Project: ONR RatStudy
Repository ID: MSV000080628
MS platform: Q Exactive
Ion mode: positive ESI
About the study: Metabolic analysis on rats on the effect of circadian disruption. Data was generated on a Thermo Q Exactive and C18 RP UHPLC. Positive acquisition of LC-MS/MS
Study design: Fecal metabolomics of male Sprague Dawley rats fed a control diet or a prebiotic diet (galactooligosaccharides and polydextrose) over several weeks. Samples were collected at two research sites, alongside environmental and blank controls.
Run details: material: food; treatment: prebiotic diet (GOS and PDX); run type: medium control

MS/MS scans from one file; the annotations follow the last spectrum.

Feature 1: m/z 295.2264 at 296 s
mz=277.2159 int=100 [C18H29O2+ (loss of H2O)]
mz=81.0701 int=93 [C6H9+]
mz=67.0546 int=88 [C5H7+]
mz=93.0701 int=70 [C7H9+]
mz=90.9768 int=68
mz=107.0856 int=68 [C8H11+]
mz=97.1013 int=63 [C7H13+]
mz=125.0961 int=56 [C8H13O+]
mz=71.0860 int=56 [C5H11+]
mz=95.0857 int=54 [C7H11+]
mz=295.2266 int=51 [C18H31O3+ (precursor)]
mz=83.0857 int=49 [C6H11+]
mz=135.1169 int=48 [C10H15+]
mz=109.1015 int=41 [C8H13+]
mz=99.0805 int=40 [C6H11O+]
mz=121.1013 int=37 [C9H13+]
mz=69.0704 int=37 [C5H9+]
mz=79.0546 int=36 [C6H7+]
mz=55.0548 int=35 [C4H7+]
mz=147.1171 int=32 [C11H15+]
mz=149.1327 int=30 [C11H17+]
mz=151.1120 int=30 [C10H15O+]
mz=158.9643 int=29
mz=139.1115 int=29 [C9H15O+]
mz=133.1011 int=29 [C10H13+]
mz=278.2185 int=28
mz=189.1126 int=27
mz=161.1323 int=23 [C12H17+]
Feature 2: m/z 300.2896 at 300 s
mz=300.2894 int=100 [C18H38NO2+ (precursor)]
mz=104.0707 int=23 [C4H10NO2+]
mz=58.0657 int=16 [C3H8N+]
mz=282.2786 int=16 [C18H36NO+ (loss of H2O)]
mz=57.0704 int=11 [C4H9+]
mz=71.0860 int=8 [C5H11+]
mz=95.0857 int=8 [C7H11+]
mz=97.1012 int=6 [C7H13+]
mz=81.0702 int=6 [C6H9+]
mz=83.0856 int=6 [C6H11+]
mz=69.0703 int=5 [C5H9+]
mz=85.1013 int=5 [C6H13+]
mz=283.2824 int=4
mz=109.1011 int=4 [C8H13+]
mz=121.1012 int=3 [C9H13+]
mz=123.1168 int=3 [C9H15+]
mz=67.0546 int=2 [C5H7+]
mz=133.1013 int=2 [C10H13+]
mz=245.2270 int=1
mz=155.1432 int=1 [C10H19O+]
mz=141.1278 int=1 [C9H17O+]
mz=135.1171 int=1 [C10H15+]
mz=79.0543 int=1 [C6H7+]
mz=107.0857 int=1 [C8H11+]
mz=252.2684 int=1 [C17H34N+ (loss of CH4O2)]
mz=111.1173 int=1 [C8H15+]
mz=55.0547 int=1 [C4H7+]
mz=56.0502 int=1 [C3H6N+]
Feature 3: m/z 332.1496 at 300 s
mz=149.0600 int=100 [C9H9O2+]
mz=150.0632 int=10
mz=91.0542 int=9 [C7H7+]
mz=105.0335 int=6 [C7H5O+ benzoyl]
mz=240.2686 int=6
mz=58.0657 int=3
Feature 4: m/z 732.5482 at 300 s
mz=59.0497 int=100 [C3H7O+]
mz=117.0911 int=36 [C6H13O2+]
mz=175.1330 int=14 [C9H19O3+]
mz=57.0341 int=8 [C3H5O+]
mz=115.0755 int=5 [C6H11O2+]
mz=233.1753 int=4 [C12H25O4+]
mz=60.0531 int=3
mz=118.0943 int=2
Feature 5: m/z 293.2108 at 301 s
mz=293.2107 int=100 [C18H29O3+ (precursor)]
mz=89.0598 int=35
mz=151.0968 int=19
mz=71.0858 int=13 [C5H11+]
mz=277.2367 int=13
mz=133.0859 int=11
mz=275.1999 int=9 [C18H27O2+ (loss of H2O)]
mz=85.1015 int=7 [C6H13+]
mz=90.9767 int=4
mz=81.0700 int=3 [C6H9+]
mz=57.0704 int=3 [C4H9+]
mz=165.1295 int=2
mz=107.0852 int=2 [C8H11+]
mz=109.1014 int=2 [C8H13+]
mz=247.1222 int=2
mz=93.0698 int=2 [C7H9+]
mz=95.0490 int=2 [C6H7O+]
mz=80.9480 int=2
mz=105.0706 int=2 [C8H9+]
mz=62.9823 int=2
mz=156.9496 int=2
mz=122.8313 int=2
mz=58.0736 int=2
Feature 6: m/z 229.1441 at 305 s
mz=99.0078 int=100 [C4H3O3+]
mz=117.0183 int=34 [C4H5O4+]
mz=57.0704 int=29 [C4H9+]
mz=148.0870 int=5
mz=100.0113 int=4
mz=173.0809 int=4
mz=229.1428 int=3 [C12H21O4+ (precursor)]
mz=163.9656 int=3
mz=189.1140 int=2
Feature 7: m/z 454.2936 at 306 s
mz=313.2733 int=100 [C19H37O3+]
mz=314.2769 int=23
mz=62.0606 int=23 [C2H8NO+]
mz=282.2786 int=15 [C18H36NO+]
mz=57.0704 int=11 [C4H9+]
mz=71.0859 int=8 [C5H11+]
mz=155.0107 int=6 [C3H8O5P+]
mz=85.1013 int=5 [C6H13+]
mz=109.1012 int=5 [C8H13+]
mz=95.0856 int=5 [C7H11+]
mz=81.0700 int=4
mz=97.1011 int=4
mz=393.2402 int=3
mz=83.0858 int=2
Feature 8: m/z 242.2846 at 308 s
mz=242.2844 int=100 [C16H36N+ (precursor)]
mz=57.0704 int=28 [C4H9+]
mz=71.0859 int=21 [C5H11+]
mz=85.1014 int=14 [C6H13+]
mz=197.1904 int=4
mz=159.9690 int=1
mz=95.0855 int=1
mz=83.0859 int=1
mz=109.1013 int=1
mz=69.0702 int=1
mz=58.0738 int=1
mz=177.9800 int=1
mz=86.1047 int=1
mz=81.0702 int=1
mz=97.1012 int=1
mz=99.1167 int=1
Feature 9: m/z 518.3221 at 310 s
mz=104.1071 int=100 [C5H14NO+]
mz=459.2484 int=37 [C21H41NaO7P+ (loss of C3H9N)]
mz=146.9819 int=18 [C2H5NaO4P+]
mz=86.0966 int=16 [C5H12N+]
mz=518.3214 int=12 [C24H50NNaO7P+ (precursor)]
mz=460.2517 int=9
mz=313.2733 int=8 [C19H37O3+]
mz=105.1105 int=5
Feature 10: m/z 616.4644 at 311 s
mz=89.0599 int=100 [C4H9O2+]
mz=133.0860 int=65 [C6H13O3+]
mz=177.1122 int=19 [C8H17O4+]
mz=71.0860 int=17 [C5H11+]
mz=85.1014 int=17 [C6H13+]
mz=87.0442 int=15 [C4H7O2+]
mz=57.0704 int=15 [C4H9+]
mz=117.0910 int=11 [C6H13O2+]
mz=59.0496 int=11 [C3H7O+]
mz=73.0652 int=4 [C4H9O+]
mz=459.2787 int=3
mz=134.0893 int=3
mz=83.0861 int=3 [C6H11+]
mz=339.2910 int=2
mz=378.0797 int=2
mz=273.2443 int=2 [C16H33O3+]
mz=75.0867 int=2
Feature 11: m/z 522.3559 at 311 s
mz=184.0735 int=100 [C5H15NO4P+]
mz=104.1071 int=45 [C5H14NO+]
mz=86.0966 int=14 [C5H12N+]
mz=522.3553 int=7 [C26H53NO7P+ (precursor)]
mz=125.0000 int=5 [C2H6O4P+]
mz=185.0771 int=5
mz=60.0813 int=4 [C3H10N+]
mz=105.1105 int=2
mz=504.3448 int=2
Feature 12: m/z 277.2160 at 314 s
mz=277.2157 int=100 [C18H29O2+ (precursor)]
mz=93.0700 int=89 [C7H9+]
mz=135.1169 int=86 [C10H15+]
mz=121.1013 int=65 [C9H13+]
mz=107.0857 int=61 [C8H11+]
mz=179.1434 int=59 [C12H19O+ (loss of C6H10O)]
mz=81.0701 int=56 [C6H9+]
mz=79.0545 int=48 [C6H7+]
mz=71.0860 int=47 [C5H11+]
mz=95.0857 int=41 [C7H11+]
mz=67.0547 int=32 [C5H7+]
mz=149.1326 int=31 [C11H17+]
mz=99.0805 int=25 [C6H11O+]
mz=235.1694 int=21 [C15H23O2+ (loss of C3H6)]
mz=133.1012 int=21 [C10H13+]
mz=91.0544 int=20 [C7H7+]
mz=105.0699 int=19 [C8H9+]
mz=119.0856 int=17 [C9H11+]
mz=109.1013 int=17 [C8H13+]
mz=161.1331 int=15 [C12H17+]
mz=57.0704 int=14 [C4H9+]
mz=151.1117 int=14 [C10H15O+]
mz=55.0548 int=13 [C4H7+]
mz=69.0703 int=13 [C5H9+]
mz=219.1744 int=13 [C15H23O+ (loss of C3H6O)]
mz=83.0858 int=12 [C6H11+]
mz=147.1171 int=12 [C11H15+]
mz=136.1201 int=11
Feature 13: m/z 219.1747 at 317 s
mz=219.1748 int=100 [C15H23O+ (precursor)]
mz=57.0704 int=18 [C4H9+]
mz=163.1120 int=6 [C11H15O+ (loss of C4H8)]
mz=203.1436 int=3 [C14H19O+ (loss of CH4)]
mz=119.0856 int=1 [C9H11+]
mz=135.0804 int=1 [C9H11O+ (loss of C6H12)]
mz=161.1327 int=1 [C12H17+ (loss of C3H6O)]
mz=82.9453 int=1
mz=164.1151 int=1
mz=58.0737 int=1
mz=135.1169 int=1
mz=177.1272 int=1
mz=204.1471 int=1
mz=133.1010 int=1
mz=123.0804 int=1
Feature 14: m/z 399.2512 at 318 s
mz=199.0731 int=100 [C6H16O5P+]
mz=57.0704 int=68 [C4H9+]
mz=299.1614 int=41 [C12H28O6P+]
mz=101.0962 int=38 [C6H13O+]
mz=83.0858 int=35 [C6H11+]
mz=55.0548 int=28 [C4H7+]
mz=143.0105 int=15 [C2H8O5P+]
mz=98.9843 int=14 [H4O4P+]
mz=399.2515 int=8 [C18H40O7P+ (precursor)]
mz=59.0496 int=7 [C3H7O+]
mz=300.1654 int=6
mz=125.0003 int=6 [C2H6O4P+]
mz=200.0766 int=6
mz=58.0738 int=3
mz=243.0993 int=3
mz=102.0998 int=2
Feature 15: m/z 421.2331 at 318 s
mz=421.2333 int=100 [C18H39NaO7P+ (precursor)]
mz=146.9820 int=37 [C2H5NaO4P+]
mz=321.1436 int=26 [C12H27NaO6P+]
mz=221.0558 int=10 [C6H15NaO5P+]
mz=90.9767 int=6
mz=80.9481 int=5
mz=71.0859 int=5 [C5H11+]
mz=57.0704 int=5 [C4H9+]
mz=322.1463 int=5
mz=216.9233 int=4
mz=203.0439 int=2 [C6H13NaO4P+]
mz=149.0238 int=2
mz=82.9450 int=2
mz=85.1012 int=1
mz=242.2858 int=1
mz=351.2906 int=1
mz=291.8842 int=1
Feature 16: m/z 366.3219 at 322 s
mz=89.0598 int=100
mz=195.1228 int=56 [C8H19O5+]
mz=133.0860 int=46
mz=57.0704 int=29 [C4H9+]
mz=349.2949 int=27 [C19H41O5+ (loss of NH3)]
mz=71.0859 int=25 [C5H11+]
mz=85.1013 int=25 [C6H13+]
mz=151.0967 int=14 [C6H15O4+]
mz=177.1126 int=9
mz=107.0704 int=7 [C4H11O3+]
mz=350.2982 int=7
mz=203.0523 int=5
mz=196.1257 int=5
mz=162.9979 int=3
mz=209.1384 int=3
mz=97.1011 int=3
mz=134.0890 int=3
mz=99.1167 int=3
mz=185.0424 int=3
mz=90.0631 int=3
mz=90.9767 int=3
Feature 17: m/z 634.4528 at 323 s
mz=89.0598 int=100 [C4H9O2+]
mz=133.0861 int=69 [C6H13O3+]
mz=71.0859 int=31 [C5H11+]
mz=85.1014 int=26 [C6H13+]
mz=291.2319 int=25 [C19H31O2+]
mz=247.2051 int=22 [C17H27O+]
mz=87.0443 int=22 [C4H7O2+]
mz=165.0910 int=17 [C10H13O2+]
mz=57.0705 int=15 [C4H9+]
mz=121.0649 int=15 [C8H9O+]
mz=177.1128 int=14 [C8H17O4+]
mz=131.0703 int=12 [C6H11O3+]
mz=147.0806 int=6 [C10H11O+]
mz=149.0968 int=5 [C10H13O+]
mz=226.9517 int=5
mz=90.9767 int=5
mz=292.2347 int=4
mz=248.2087 int=4
mz=617.4261 int=3 [C33H61O10+ (loss of NH3)]
mz=335.2590 int=3 [C21H35O3+]
mz=363.8110 int=3
mz=158.9649 int=3
mz=64.9778 int=3
mz=235.1867 int=3
mz=64.0900 int=3
Feature 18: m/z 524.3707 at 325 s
mz=184.0735 int=100 [C5H15NO4P+]
mz=104.1071 int=82 [C5H14NO+]
mz=86.0966 int=17 [C5H12N+]
mz=524.3711 int=13 [C26H55NO7P+ (precursor)]
mz=506.3628 int=5 [C26H53NO6P+ (loss of H2O)]
mz=185.0769 int=5
mz=105.1106 int=5
mz=89.0598 int=5
mz=60.0813 int=4 [C3H10N+]
mz=124.9999 int=4
mz=133.0855 int=3
Feature 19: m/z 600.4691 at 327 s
mz=89.0599 int=100 [C4H9O2+]
mz=133.0860 int=56 [C6H13O3+]
mz=57.0704 int=34 [C4H9+]
mz=71.0859 int=31 [C5H11+]
mz=85.1014 int=28 [C6H13+]
mz=177.1125 int=14 [C8H17O4+]
mz=73.0651 int=7 [C4H9O+]
mz=87.0441 int=7 [C4H7O2+]
mz=117.0908 int=6 [C6H13O2+]
mz=59.0497 int=6
mz=257.2470 int=5 [C16H33O2+]
mz=99.1170 int=4 [C7H15+]
mz=447.3463 int=4
mz=97.1014 int=4 [C7H13+]
mz=90.0632 int=4
mz=83.0857 int=4 [C6H11+]
mz=327.2007 int=4
mz=301.2735 int=3 [C18H37O3+]
mz=111.1168 int=3 [C8H15+]
mz=134.0894 int=3
Feature 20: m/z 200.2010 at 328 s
mz=200.2009 int=100 [C12H26NO+ (precursor)]
mz=128.1435 int=43 [C8H18N+ (loss of C4H8O)]
mz=90.9768 int=39
mz=69.0703 int=33 [C5H9+]
mz=131.9743 int=30
mz=74.0967 int=25 [C4H12N+]
mz=83.0858 int=19 [C6H11+]
mz=84.0810 int=18 [C5H10N+]
mz=111.1170 int=17 [C8H15+ (loss of C4H11NO)]
mz=70.0655 int=15 [C4H8N+]
mz=159.9691 int=14
mz=100.0757 int=13 [C5H10NO+]
mz=55.0548 int=13 [C4H7+]
mz=117.9595 int=12
mz=149.9849 int=12
mz=128.9508 int=11
mz=97.1013 int=11 [C7H13+]
mz=62.9822 int=10
mz=177.9798 int=10
mz=57.0704 int=9 [C4H9+]
mz=115.9793 int=9
mz=158.1536 int=9 [C9H20NO+ (loss of C3H6)]
mz=89.0235 int=4
mz=81.0702 int=3 [C6H9+]
mz=177.9563 int=3
mz=146.9614 int=3
mz=56.0500 int=3 [C3H6N+]
mz=60.0449 int=3 [C2H6NO+]

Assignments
1 (295.2264): Composition C18H31O3+; not identified further.
2 (300.2896): Composition C18H38NO2+; not identified further.
3 (332.1496): Diethylene glycol dibenzoate, O=C(OCCOCCOC(=O)c1ccccc1)c1ccccc1; C18H18O5, [M+NH4]+. No standard was run. Likely class: Benzene and substituted derivatives.
Possible structures for C18H18O5 [M+NH4]+ (probability): Diethylene glycol dibenzoate, O=C(OCCOCCOC(=O)c1ccccc1)c1ccccc1: 0.97; other: 0.03
4 (732.5482): PPG (12), CC(O)COC(C)COC(C)COC(C)COC(C)COC(C)COC(C)COC(C)COC(C)COC(C)COC(C)COC(C)CO; C36H74O13, [M+NH4]+. No standard was run. Likely class: Organooxygen compounds. Estimated probability 0.95.
Possible structures for C36H74O13 [M+NH4]+ (probability): PPG (12), CC(O)COC(C)COC(C)COC(C)COC(C)COC(C)COC(C)COC(C)COC(C)COC(C)COC(C)COC(C)CO: 0.95; other: 0.05
5 (293.2108): Composition C18H29O3+; not identified further. Estimated probability 0.98.
6 (229.1441): Ion C12H21O4+, likely [M+H]+ of C12H20O4; structure open. Likely class: Fatty Acyls.
Possible structures for C12H20O4 [M+H]+ (probability): bis(2-methylpropyl) (E)-but-2-enedioate, CC(C)COC(=O)C=CC(=O)OCC(C)C: 0.30; Dibutyl maleate, CCCCOC(=O)C=CC(=O)OCCCC: 0.29; bis(2-methylpropyl) 2-methylidenepropanedioate, C=C(C(=O)OCC(C)C)C(=O)OCC(C)C: 0.05; other: 0.36
7 (454.2936): LPE 16:0, C21H44NO7P, [M+H]+; lysophosphatidylethanolamine by its class-specific fragments. Branching and the place of the chain on the backbone are not determined.
8 (242.2846): Composition C16H36N+; not identified further. Likely class: Organonitrogen compounds. Estimated probability 1.00.
9 (518.3221): Lipid LPC 16:0 (C24H50NO7P, [M+Na]+), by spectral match. Compound class: lysophosphatidylcholine.
10 (616.4644): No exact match. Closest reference: Polidocanol, CCCCCCCCCCCCOCCOCCOCCOCCOCCOCCOCCOCCOCCO ([M+NH4]+ 600.4681), shifted by +15.9949 (+O). So [M+NH4]+ of C30H62O11. Likely change: an extra oxygen (hydroxylated or oxidized form). Treat the relationship as a lead only.
11 (522.3559): LPC 18:1, C26H52NO7P, [M+H]+; lysophosphatidylcholine by its class-specific fragments.
12 (277.2160): Composition C18H29O2+; not identified further.
13 (219.1747): Ion C15H23O+, likely [M+H]+ of C15H22O; structure open. Estimated probability 0.94.
Possible structures (probability): 3,5-Di-tert-butylbenzaldehyde, CC(C)(C)c1cc(C=O)cc(C(C)(C)C)c1 as [M+H]+: 0.35; 3,5-Di-tert-butyl-4-hydroxybenzyl alcohol, CC(C)(C)c1cc(CO)cc(C(C)(C)C)c1O as [M+H-H2O]+: 0.08; other: 0.57
14 (399.2512): Composition C18H40O7P+; not identified further. Likely class: Organic phosphoric acids and derivatives.
15 (421.2331): Ion C18H39NaO7P+, likely [M+Na]+ of C18H39O7P; structure open. Likely class: Organic phosphoric acids and derivatives. Estimated probability 0.95.
Possible structures for C18H39O7P [M+Na]+ (probability): Tri(butoxyethyl)phosphate, CCCCOCCOP(=O)(OCCOCCCC)OCCOCCCC: 0.16; other: 0.84
16 (366.3219): Ion C19H44NO5+, likely [M+NH4]+ of C19H40O5; structure open. Likely class: Organooxygen compounds.
Possible structures for C19H40O5 [M+NH4]+ (probability): 2-[2-[2-(2-undecoxyethoxy)ethoxy]ethoxy]ethanol, CCCCCCCCCCCOCCOCCOCCOCCO: 0.49; other: 0.51
17 (634.4528): Nonoxynol-9, C33H60O10, [M+NH4]+, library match (level 2). SMILES O(CCOCCOCCOCCO)CCOCCOCCOCCOCCOc1ccc(CCCCCCCCC)cc1. Belongs to Phenol ethers.
18 (524.3707): LPC 18:0, C26H54NO7P, [M+H]+; lysophosphatidylcholine by its class-specific fragments.
19 (600.4691): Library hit: Polidocanol; C30H62O10; [M+NH4]+; CCCCCCCCCCCCOCCOCCOCCOCCOCCOCCOCCOCCOCCO. Branching and double-bond position are not determined by this spectrum. Class: Organooxygen compounds.
20 (200.2010): Ion C12H26NO+, likely [M+H]+ of C12H25NO; structure open. Estimated probability 0.93.
